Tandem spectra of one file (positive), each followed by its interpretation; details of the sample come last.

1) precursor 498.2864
337.2554: 1.000
208.0636: 0.816 (C7H14NO4S+)
126.0209: 0.808 (C2H8NO3S+)
227.1434: 0.693 (C16H19O+)
211.1476: 0.596 (C16H19+)
213.1620: 0.558 (C16H21+)
462.2671: 0.511 (C26H40NO4S+ (loss of 2 H2O))
199.1500: 0.474 (C12H23S+)
209.1331: 0.420 (C16H17+)
229.1605: 0.399
185.1333: 0.380 (C14H17+)
319.2438: 0.376
159.1178: 0.332 (C12H15+)
225.1612: 0.308 (C17H21+)
243.1738: 0.307 (C17H23O+)
183.1188: 0.292 (C11H19S+)
227.1838: 0.265 (C14H27S+)
338.2589: 0.260
161.1334: 0.259 (C12H17+)
119.0882: 0.248 (C6H15S+)
241.1657: 0.246
157.1022: 0.244 (C12H13+)
231.1723: 0.243 (C16H23O+)
145.1022: 0.225 (C11H13+)
173.1323: 0.205 (C13H17+)
131.0874: 0.204 (C7H15S+)
135.1182: 0.202 (C10H15+)
368.1862: 0.197 (C19H30NO4S+)
463.2773: 0.193
223.1475: 0.183 (C17H19+)
171.1163: 0.170 (C13H15+)
187.1441: 0.163
143.0856: 0.161 (C11H11+)
228.1457: 0.161
195.1168: 0.160 (C15H15+)
217.1598: 0.159
ID: Ion formula C26H44NO6S+; adduct and structure open. Observed at 3.9 min.

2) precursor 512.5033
256.2640: 1.000 (C16H34NO+)
283.2655: 0.646 (C18H35O2+)
512.4986: 0.252 (C32H66NO3+ (precursor))
284.2664: 0.208
257.2635: 0.153
256.1920: 0.055
283.1871: 0.040
255.2160: 0.038
274.2724: 0.035
510.4060: 0.033
103.0998: 0.031
256.1649: 0.029
258.2253: 0.028
230.2504: 0.026
ID: Ion formula C32H66NO3+; adduct and structure open. Observed at 7.5 min.

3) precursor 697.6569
360.3223: 1.000
361.3246: 0.230
184.0729: 0.145
514.4619: 0.048 (C32H61NNaO2+)
226.9475: 0.041
158.9612: 0.039
515.4579: 0.037
227.9462: 0.030
216.9287: 0.029
104.1218: 0.029
247.0985: 0.027
361.2541: 0.027
326.0647: 0.026
185.0972: 0.026
272.9577: 0.025
397.2355: 0.025
ID: Ion formula C44H86N2NaO2+; adduct and structure open. This ion alone may not settle the call. Observed at 8.3 min.

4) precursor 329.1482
311.1383: 1.000 (C18H19N2O3+ (loss of H2O))
241.0974: 0.326 (C14H13N2O2+ (loss of C4H8O2))
293.1293: 0.293 (C18H17N2O2+ (loss of 2 H2O))
268.1208: 0.215
269.1265: 0.193 (C16H17N2O2+ (loss of C2H4O2))
312.1403: 0.190
269.0933: 0.172 (C15H13N2O3+ (loss of C3H8O))
296.1166: 0.125
199.0520: 0.075
253.0987: 0.074 (C15H13N2O2+ (loss of C3H8O2))
282.1350: 0.073
242.1031: 0.054
294.1263: 0.050
283.1401: 0.045
223.0845: 0.044 (C14H11N2O+)
329.1494: 0.044 (C18H21N2O4+ (precursor))
253.0610: 0.043
270.1251: 0.042
270.0934: 0.040
238.0743: 0.040
251.0825: 0.038
267.1127: 0.037
213.0649: 0.036
287.0985: 0.034
255.1123: 0.033
152.0670: 0.033
251.0499: 0.033
225.0594: 0.032
239.0827: 0.032
214.0764: 0.030
257.0922: 0.029
187.0490: 0.028
240.0898: 0.028
213.1022: 0.026
226.0769: 0.026
313.1440: 0.026
ID: Likely formula C18H20N2O4 ([M+H]+, ion C18H21N2O4+). Observed at 4.5 min.
Structure candidates for C18H20N2O4 [M+H]+, most likely first: COc1cccc(-n2cc(C(=O)O)c3c2C(C(C)C)CC(=O)N3)c1 (46%); CCc1c(-c2ccc(N3CCCC3)cc2)[nH]c(=O)c(C(=O)O)c1O (3%); something else (51%)

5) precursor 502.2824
281.2248: 1.000
323.2361: 0.805 (C23H31O+)
448.2516: 0.483 (C25H38NO4S+ (loss of 3 H2O))
213.1281: 0.326 (C15H17O+)
305.2251: 0.230 (C23H29+)
279.2116: 0.229 (C18H31S+)
171.1169: 0.206 (C13H15+)
324.2419: 0.195
126.0205: 0.183 (C2H8NO3S+)
282.2286: 0.180
213.1640: 0.178 (C16H21+)
199.1472: 0.169 (C15H19+)
185.1323: 0.135 (C14H17+)
215.1469: 0.122 (C12H23OS+)
449.2545: 0.120
147.1174: 0.109 (C11H15+)
229.1600: 0.107
159.1162: 0.104 (C12H15+)
161.1353: 0.092 (C9H21S+)
197.1360: 0.083 (C12H21S+)
157.1005: 0.082 (C12H13+)
227.1814: 0.081 (C14H27S+)
241.1668: 0.078
214.1693: 0.074
121.1046: 0.074
239.1772: 0.074
195.1133: 0.062
187.1531: 0.062
173.1326: 0.060 (C13H17+)
295.2401: 0.060 (C22H31+)
171.0949: 0.059
306.2294: 0.059
211.1452: 0.057
450.2642: 0.057
241.1978: 0.055
215.1766: 0.053
ID: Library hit: CC(CC(=O)NCCS(=O)(=O)O)C1CCC2C3C(O)CC4CC(O)CCC4(C)C3CC(O)C12C; C25H43NO7S; [M+H]+. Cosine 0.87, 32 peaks. Observed at 4.0 min.

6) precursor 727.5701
668.4913: 1.000 (C36H72NNaO6P+ (loss of C3H9N))
544.5052: 0.915
146.9837: 0.832 (C4H4O4P+)
542.4868: 0.786
669.4957: 0.470
727.5716: 0.459 (C39H81N2NaO6P+ (precursor))
545.5053: 0.412
666.4764: 0.343
543.4896: 0.301
184.0724: 0.283
725.5557: 0.194
667.4890: 0.182
522.5207: 0.181 (C34H68NO2+)
523.5294: 0.130
546.5164: 0.126
670.5062: 0.082
543.4291: 0.079
669.4150: 0.062
545.3843: 0.057
725.4639: 0.049
668.3352: 0.047
520.4974: 0.045
524.5201: 0.043
158.9628: 0.041
544.3582: 0.036
542.3140: 0.035
226.9577: 0.033
668.2766: 0.033
710.8036: 0.032
546.4537: 0.030
543.3871: 0.029
725.2651: 0.029
164.9890: 0.028
365.2690: 0.028
232.9052: 0.028
313.1953: 0.027
ID: Likely formula C39H81N2O6P ([M+Na]+, ion C39H81N2NaO6P+). Observed at 7.8 min.

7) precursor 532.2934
478.2607: 1.000 (C26H40NO5S+ (loss of 3 H2O))
307.2415: 0.363 (C23H31+)
126.0232: 0.340 (C2H8NO3S+)
335.2353: 0.321 (C24H31O+)
479.2634: 0.316
253.1951: 0.305 (C19H25+)
460.2499: 0.228 (C26H38NO4S+ (loss of H8O4))
197.1335: 0.208 (C15H17+)
213.1639: 0.204 (C16H21+)
199.1472: 0.186 (C15H19+)
224.0585: 0.183
159.1185: 0.115 (C9H19S+)
325.2514: 0.105
350.1405: 0.103
308.2447: 0.100
171.1181: 0.100 (C13H15+)
281.2249: 0.098 (C21H29+)
225.1278: 0.098 (C16H17O+)
353.2445: 0.089 (C24H33O2+)
227.1788: 0.088 (C17H23+)
254.2003: 0.088
480.2620: 0.085 (C22H42NO8S+ (loss of C4H4))
185.1345: 0.078 (C11H21S+)
215.1430: 0.077
336.2419: 0.068
173.1343: 0.066 (C10H21S+)
283.2405: 0.065
206.0486: 0.064 (C7H12NO4S+)
461.2553: 0.064
145.1007: 0.059 (C11H13+)
317.2278: 0.056
147.1190: 0.055 (C8H19S+)
227.1457: 0.054
211.1474: 0.053 (C16H19+)
368.1485: 0.048
208.0642: 0.047 (C7H14NO4S+)
ID: Level 3: related to the [M+H]+ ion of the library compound, CC(CCC(O)C(C)C(=O)NCCS(=O)(=O)O)C1CCC2C3C(O)CC4CC(O)CCC4(C)C3CC(O)C12C, with -C3H6 (-42.0470 Da). Formula C26H45NO8S, [M+H]+. The link is tentative. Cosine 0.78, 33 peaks. Observed at 4.0 min.

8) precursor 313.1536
295.1430: 1.000 (C18H19N2O2+ (loss of H2O))
296.1472: 0.278
240.0925: 0.269
253.0961: 0.246 (C15H13N2O2+ (loss of C3H8O))
280.1215: 0.223
313.1546: 0.156 (C18H21N2O3+ (precursor))
252.1259: 0.153
241.0894: 0.144
254.0952: 0.134
239.0809: 0.100 (C14H11N2O2+ (loss of C4H10O))
225.0625: 0.095
267.1489: 0.094 (C17H19N2O+ (loss of CH2O2))
222.0769: 0.078
271.1085: 0.073 (C15H15N2O3+ (loss of C3H6))
223.0814: 0.070
279.1183: 0.070
278.1208: 0.066
277.1237: 0.063
237.1018: 0.061 (C15H13N2O+ (loss of C3H8O2))
213.0598: 0.061
239.1230: 0.059
148.0737: 0.056
297.1519: 0.054
251.0695: 0.054
199.0501: 0.046 (C11H7N2O2+)
255.0724: 0.045
251.0942: 0.044
238.0758: 0.040
226.1067: 0.037
149.0604: 0.036
215.0476: 0.036
221.0759: 0.033
281.0801: 0.032
300.1268: 0.032
149.0800: 0.032
267.1111: 0.032
ID: The ion is best explained as C18H21N2O3+. Observed at 4.1 min.

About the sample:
Source given for the study: animalia
Mass spectrometer: maXis
Preparation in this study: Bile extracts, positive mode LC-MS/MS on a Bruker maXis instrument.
Material: bile
Method: positive mode LC-MS/MS, maXis
Data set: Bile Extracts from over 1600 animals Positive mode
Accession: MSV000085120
